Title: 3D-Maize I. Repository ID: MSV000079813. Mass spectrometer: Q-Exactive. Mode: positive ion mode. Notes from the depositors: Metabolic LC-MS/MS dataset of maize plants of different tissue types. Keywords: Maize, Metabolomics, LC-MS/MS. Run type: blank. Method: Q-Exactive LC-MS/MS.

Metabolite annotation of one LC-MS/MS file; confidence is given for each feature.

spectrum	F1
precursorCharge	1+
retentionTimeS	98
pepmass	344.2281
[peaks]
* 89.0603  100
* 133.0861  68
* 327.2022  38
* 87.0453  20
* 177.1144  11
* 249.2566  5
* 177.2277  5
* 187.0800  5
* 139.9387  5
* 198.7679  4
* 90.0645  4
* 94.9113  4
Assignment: Best structure, with high confidence: heptaethylene glycol, OCCOCCOCCOCCOCCOCCOCCO (C14H30O8, [M+NH4]+). Class: Organooxygen compounds.
Peak assignments: 87.0453 = C4H7O2+ | 89.0603 = C4H9O2+ | 133.0861 = C6H13O3+ | 177.1144 = C8H17O4+ | 327.2022 = C14H31O8+
Chance of each structure for C14H30O8 [M+NH4]+: heptaethylene glycol, OCCOCCOCCOCCOCCOCCOCCO 0.94 | other 0.06

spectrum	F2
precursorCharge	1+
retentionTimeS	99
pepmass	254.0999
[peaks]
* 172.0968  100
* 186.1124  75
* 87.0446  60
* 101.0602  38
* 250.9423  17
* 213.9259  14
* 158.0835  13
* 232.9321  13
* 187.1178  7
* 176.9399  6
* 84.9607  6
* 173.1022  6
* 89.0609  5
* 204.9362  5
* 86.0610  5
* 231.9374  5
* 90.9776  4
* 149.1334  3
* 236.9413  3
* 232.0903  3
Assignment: Ion C10H17NNaO5+, likely [M+Na]+ of C10H17NO5; structure open. This ion alone may not settle the call.
Peak assignments: 86.0610 = C4H8NO+ | 87.0446 = C4H7O2+ | 89.0609 = C4H9O2+ | 101.0602 = C5H9O2+ | 172.0968 = C8H14NO3+

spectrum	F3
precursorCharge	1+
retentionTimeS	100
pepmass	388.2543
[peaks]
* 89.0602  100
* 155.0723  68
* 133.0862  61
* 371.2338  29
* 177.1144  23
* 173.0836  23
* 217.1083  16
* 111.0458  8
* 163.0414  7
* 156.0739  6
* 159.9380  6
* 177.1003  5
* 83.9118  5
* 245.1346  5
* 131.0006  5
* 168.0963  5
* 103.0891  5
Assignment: The ion is C16H38NO9+.
Peak assignments: 89.0602 = C4H9O2+ | 111.0458 = C6H7O2+ | 133.0862 = C6H13O3+ | 155.0723 = C8H11O3+ | 177.1144 = C8H17O4+

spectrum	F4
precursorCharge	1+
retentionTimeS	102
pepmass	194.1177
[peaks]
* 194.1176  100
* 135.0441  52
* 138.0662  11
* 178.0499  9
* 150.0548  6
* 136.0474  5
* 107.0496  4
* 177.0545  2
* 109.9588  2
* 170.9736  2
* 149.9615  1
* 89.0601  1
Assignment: The ion is C11H16NO2+.
Peak assignments: 107.0496 = C7H7O+ | 135.0441 = C8H7O2+ | 150.0548 = C8H8NO2+ | 194.1176 = precursor
Chance of each structure for C11H16NO2 [M]+: (4-carboxyphenyl)methyl-trimethylazanium, C[N+](C)(C)Cc1ccc(C(=O)O)cc1 0.15 | C[N+](C)(C)CC(=O)c1ccc(O)cc1 (in silico) 0.07 | other 0.78

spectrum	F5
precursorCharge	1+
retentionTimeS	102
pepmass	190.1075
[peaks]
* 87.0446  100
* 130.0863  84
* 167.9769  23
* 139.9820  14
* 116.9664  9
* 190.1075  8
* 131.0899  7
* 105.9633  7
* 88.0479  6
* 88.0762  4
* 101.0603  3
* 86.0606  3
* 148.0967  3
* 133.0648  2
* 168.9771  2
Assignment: The ion is C8H16NO4+.
Peak assignments: 87.0446 = C4H7O2+ | 88.0762 = C4H10NO+ | 130.0863 = C6H12NO2+ | 190.1075 = precursor

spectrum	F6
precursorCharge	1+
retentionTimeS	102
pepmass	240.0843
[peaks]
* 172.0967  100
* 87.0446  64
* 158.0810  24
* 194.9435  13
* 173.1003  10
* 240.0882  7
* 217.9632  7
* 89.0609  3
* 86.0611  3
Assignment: Ion C9H15NNaO5+, likely [M+Na]+ of C9H15NO5; structure open. Class: Carboxylic acids and derivatives. This ion alone may not settle the call.
Peak assignments: 87.0446 = C4H7O2+ | 158.0810 = C7H12NO3+ | 172.0967 = C8H14NO3+ | 240.0882 = precursor

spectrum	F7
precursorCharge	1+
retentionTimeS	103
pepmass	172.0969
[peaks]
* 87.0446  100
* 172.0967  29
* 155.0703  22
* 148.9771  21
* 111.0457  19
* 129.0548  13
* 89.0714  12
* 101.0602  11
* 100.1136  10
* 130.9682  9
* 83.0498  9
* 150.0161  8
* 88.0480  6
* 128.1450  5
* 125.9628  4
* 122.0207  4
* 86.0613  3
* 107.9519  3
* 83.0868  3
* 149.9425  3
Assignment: The ion is C8H14NO3+.
Peak assignments: 83.0498 = C5H7O+ | 87.0446 = C4H7O2+ | 100.1136 = C6H14N+ | 101.0602 = C5H9O2+ | 111.0457 = C6H7O2+ | 129.0548 = C6H9O3+ | 155.0703 = C8H11O3+ | 172.0967 = precursor

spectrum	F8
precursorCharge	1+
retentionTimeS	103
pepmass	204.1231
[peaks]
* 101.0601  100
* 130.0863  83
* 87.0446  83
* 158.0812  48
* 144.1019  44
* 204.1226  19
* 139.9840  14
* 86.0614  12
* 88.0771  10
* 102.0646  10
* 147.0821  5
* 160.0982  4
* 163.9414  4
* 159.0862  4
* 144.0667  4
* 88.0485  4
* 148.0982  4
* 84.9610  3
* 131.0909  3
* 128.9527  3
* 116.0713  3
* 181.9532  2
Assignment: The ion is C9H18NO4+. Class: Carboxylic acids and derivatives.
Peak assignments: 86.0614 = C4H8NO+ | 87.0446 = C4H7O2+ | 88.0771 = C4H10NO+ | 101.0601 = C5H9O2+ | 130.0863 = C6H12NO2+ | 144.1019 = C7H14NO2+ | 158.0812 = C7H12NO3+ | 160.0982 = C7H14NO3+ | 204.1226 = precursor

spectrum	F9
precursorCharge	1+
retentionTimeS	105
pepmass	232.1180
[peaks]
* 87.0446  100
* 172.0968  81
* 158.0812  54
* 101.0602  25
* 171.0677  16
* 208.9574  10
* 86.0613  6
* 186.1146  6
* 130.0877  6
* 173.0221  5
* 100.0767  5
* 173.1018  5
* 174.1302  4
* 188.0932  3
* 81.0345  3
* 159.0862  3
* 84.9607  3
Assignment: Ion C10H18NO5+, likely [M+H]+ of C10H17NO5; structure open. Class: Carboxylic acids and derivatives.
Peak assignments: 86.0613 = C4H8NO+ | 87.0446 = C4H7O2+ | 100.0767 = C5H10NO+ | 101.0602 = C5H9O2+ | 130.0877 = C6H12NO2+ | 158.0812 = C7H12NO3+ | 172.0968 = C8H14NO3+ | 186.1146 = C9H16NO3+
Chance of each structure for C10H17NO5 [M+H]+: 2-[acetyl(2-acetyloxyethyl)amino]ethyl acetate, CC(=O)OCCN(CCOC(C)=O)C(C)=O 0.05 | 5-(3-carboxypropylamino)-3-methyl-5-oxopentanoic acid, CC(CC(=O)O)CC(=O)NCCCC(=O)O 0.04 | CC(C)C(NC(=O)CCCC(=O)O)C(=O)O 0.03 | other 0.88

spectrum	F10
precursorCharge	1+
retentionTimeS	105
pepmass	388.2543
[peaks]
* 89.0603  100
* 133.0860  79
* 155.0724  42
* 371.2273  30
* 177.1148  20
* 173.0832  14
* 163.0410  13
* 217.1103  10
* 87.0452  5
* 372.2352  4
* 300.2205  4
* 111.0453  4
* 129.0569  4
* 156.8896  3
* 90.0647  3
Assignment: The ion is C16H38NO9+.
Peak assignments: 87.0452 = C4H7O2+ | 89.0603 = C4H9O2+ | 133.0860 = C6H13O3+ | 163.0410 = C9H7O3+ | 371.2273 = C16H35O9+

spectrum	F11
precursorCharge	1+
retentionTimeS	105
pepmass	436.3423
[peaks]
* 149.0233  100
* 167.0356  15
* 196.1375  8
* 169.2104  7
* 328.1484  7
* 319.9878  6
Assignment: The ion is C26H46NO4+. Class: Benzene and substituted derivatives.
Peak assignments: 149.0233 = C8H5O3+ | 167.0356 = C8H7O4+
Chance of each structure for C26H42O4 [M+NH4]+: Dinonyl phthalate, CCCCCCCCCOC(=O)c1ccccc1C(=O)OCCCCCCCCC 0.20 | 2-octadecoxycarbonylbenzoic acid, CCCCCCCCCCCCCCCCCCOC(=O)c1ccccc1C(=O)O 0.09 | Octyl decyl phthalate, CCCCCCCCCCOC(=O)c1ccccc1C(=O)OCCCCCCCC 0.08 | 2-(16-methylheptadecan-7-yloxycarbonyl)benzoic acid, CCCCCCC(CCCCCCCCC(C)C)OC(=O)c1ccccc1C(=O)O 0.05 | 2-(11-methylheptadecoxycarbonyl)benzoic acid, CCCCCCC(C)CCCCCCCCCCOC(=O)c1ccccc1C(=O)O 0.03 | other 0.55

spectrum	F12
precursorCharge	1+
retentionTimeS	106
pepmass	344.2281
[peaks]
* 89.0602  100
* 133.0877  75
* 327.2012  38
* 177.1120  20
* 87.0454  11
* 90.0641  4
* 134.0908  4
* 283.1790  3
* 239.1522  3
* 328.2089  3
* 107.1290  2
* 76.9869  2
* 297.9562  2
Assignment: Best structure, with high confidence: heptaethylene glycol, OCCOCCOCCOCCOCCOCCOCCO (C14H30O8, [M+NH4]+). Class: Organooxygen compounds.
Peak assignments: 87.0454 = C4H7O2+ | 89.0602 = C4H9O2+ | 133.0877 = C6H13O3+ | 177.1120 = C8H17O4+ | 327.2012 = C14H31O8+
Chance of each structure for C14H30O8 [M+NH4]+: heptaethylene glycol, OCCOCCOCCOCCOCCOCCOCCO 0.96 | other 0.04

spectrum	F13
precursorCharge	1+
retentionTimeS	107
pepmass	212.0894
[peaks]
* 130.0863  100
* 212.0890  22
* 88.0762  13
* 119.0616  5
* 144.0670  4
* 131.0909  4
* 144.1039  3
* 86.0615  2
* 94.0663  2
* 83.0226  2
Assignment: Ion C8H15NNaO4+, likely [M+Na]+ of C8H15NO4; structure open.
Peak assignments: 88.0762 = C4H10NO+ | 130.0863 = C6H12NO2+ | 212.0890 = precursor
Chance of each structure for C8H15NO4 [M+Na]+: CC(=O)OCCN(CCO)C(C)=O (in silico) 0.20 | 2-(2-acetyloxyethylamino)ethyl acetate, CC(=O)OCCNCCOC(C)=O 0.04 | other 0.76

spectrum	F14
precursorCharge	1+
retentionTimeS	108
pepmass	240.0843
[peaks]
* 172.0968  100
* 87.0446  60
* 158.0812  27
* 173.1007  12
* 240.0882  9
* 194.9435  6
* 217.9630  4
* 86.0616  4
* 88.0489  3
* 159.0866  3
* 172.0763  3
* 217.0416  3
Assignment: Ion C9H15NNaO5+, likely [M+Na]+ of C9H15NO5; structure open. This ion alone may not settle the call.
Peak assignments: 87.0446 = C4H7O2+ | 158.0812 = C7H12NO3+ | 172.0968 = C8H14NO3+ | 240.0882 = precursor

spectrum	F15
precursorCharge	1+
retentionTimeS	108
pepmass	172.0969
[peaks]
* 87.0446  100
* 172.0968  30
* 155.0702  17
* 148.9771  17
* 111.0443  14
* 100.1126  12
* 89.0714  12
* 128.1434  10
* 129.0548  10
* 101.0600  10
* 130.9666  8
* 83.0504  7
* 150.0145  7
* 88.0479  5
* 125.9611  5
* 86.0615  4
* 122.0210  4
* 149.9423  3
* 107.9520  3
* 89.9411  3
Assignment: The ion is C8H14NO3+.
Peak assignments: 83.0504 = C5H7O+ | 86.0615 = C4H8NO+ | 87.0446 = C4H7O2+ | 100.1126 = C6H14N+ | 101.0600 = C5H9O2+ | 111.0443 = C6H7O2+ | 129.0548 = C6H9O3+ | 155.0702 = C8H11O3+ | 172.0968 = precursor

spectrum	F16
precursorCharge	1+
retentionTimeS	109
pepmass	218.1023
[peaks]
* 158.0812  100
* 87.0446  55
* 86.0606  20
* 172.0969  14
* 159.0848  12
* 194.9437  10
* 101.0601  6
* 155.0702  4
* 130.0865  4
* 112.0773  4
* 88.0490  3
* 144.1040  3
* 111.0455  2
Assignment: Ion C9H16NO5+, likely [M+H]+ of C9H15NO5; structure open.
Peak assignments: 86.0606 = C4H8NO+ | 87.0446 = C4H7O2+ | 101.0601 = C5H9O2+ | 155.0702 = C8H11O3+ | 158.0812 = C7H12NO3+ | 172.0969 = C8H14NO3+
Chance of each structure for C9H15NO5 [M+H]+: 2-[2-acetyloxyethyl(formyl)amino]ethyl acetate, CC(=O)OCCN(C=O)CCOC(C)=O 0.11 | other 0.89

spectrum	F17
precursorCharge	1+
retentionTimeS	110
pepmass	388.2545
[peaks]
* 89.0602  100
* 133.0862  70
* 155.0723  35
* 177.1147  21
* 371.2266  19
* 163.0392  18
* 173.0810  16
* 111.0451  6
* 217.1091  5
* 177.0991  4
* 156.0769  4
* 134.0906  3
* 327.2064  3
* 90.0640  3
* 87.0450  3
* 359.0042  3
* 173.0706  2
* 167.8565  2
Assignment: The ion is C16H38NO9+.
Peak assignments: 89.0602 = C4H9O2+ | 111.0451 = C6H7O2+ | 133.0862 = C6H13O3+ | 155.0723 = C8H11O3+ | 163.0392 = C9H7O3+ | 173.0810 = C8H13O4+ | 371.2266 = C16H35O9+

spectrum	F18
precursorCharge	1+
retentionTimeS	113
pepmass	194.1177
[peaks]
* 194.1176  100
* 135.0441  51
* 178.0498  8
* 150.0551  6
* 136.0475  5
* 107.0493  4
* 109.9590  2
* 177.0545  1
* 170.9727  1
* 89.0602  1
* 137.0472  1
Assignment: The ion is C11H16NO2+.
Peak assignments: 107.0493 = C7H7O+ | 135.0441 = C8H7O2+ | 150.0551 = C8H8NO2+ | 194.1176 = precursor
Chance of each structure for C11H16NO2 [M]+: (4-carboxyphenyl)methyl-trimethylazanium, C[N+](C)(C)Cc1ccc(C(=O)O)cc1 0.15 | C[N+](C)(C)CC(=O)c1ccc(O)cc1 (in silico) 0.07 | other 0.78

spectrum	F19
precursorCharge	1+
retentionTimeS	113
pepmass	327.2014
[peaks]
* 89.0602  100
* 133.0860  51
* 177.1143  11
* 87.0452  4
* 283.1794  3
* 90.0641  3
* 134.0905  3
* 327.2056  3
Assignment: Best structure, with high confidence: heptaethylene glycol, OCCOCCOCCOCCOCCOCCOCCO (C14H30O8, [M+H]+).
Peak assignments: 87.0452 = C4H7O2+ | 89.0602 = C4H9O2+ | 133.0860 = C6H13O3+ | 177.1143 = C8H17O4+ | 327.2056 = precursor
Chance of each structure for C14H30O8 [M+H]+: heptaethylene glycol, OCCOCCOCCOCCOCCOCCOCCO 0.99 | other 0.01

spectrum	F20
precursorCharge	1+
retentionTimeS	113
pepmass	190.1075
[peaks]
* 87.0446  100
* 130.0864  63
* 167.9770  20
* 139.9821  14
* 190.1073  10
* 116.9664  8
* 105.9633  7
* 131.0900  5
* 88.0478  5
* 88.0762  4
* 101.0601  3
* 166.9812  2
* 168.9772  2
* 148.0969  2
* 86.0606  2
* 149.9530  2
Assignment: The ion is C8H16NO4+.
Peak assignments: 87.0446 = C4H7O2+ | 88.0762 = C4H10NO+ | 130.0864 = C6H12NO2+ | 190.1073 = precursor
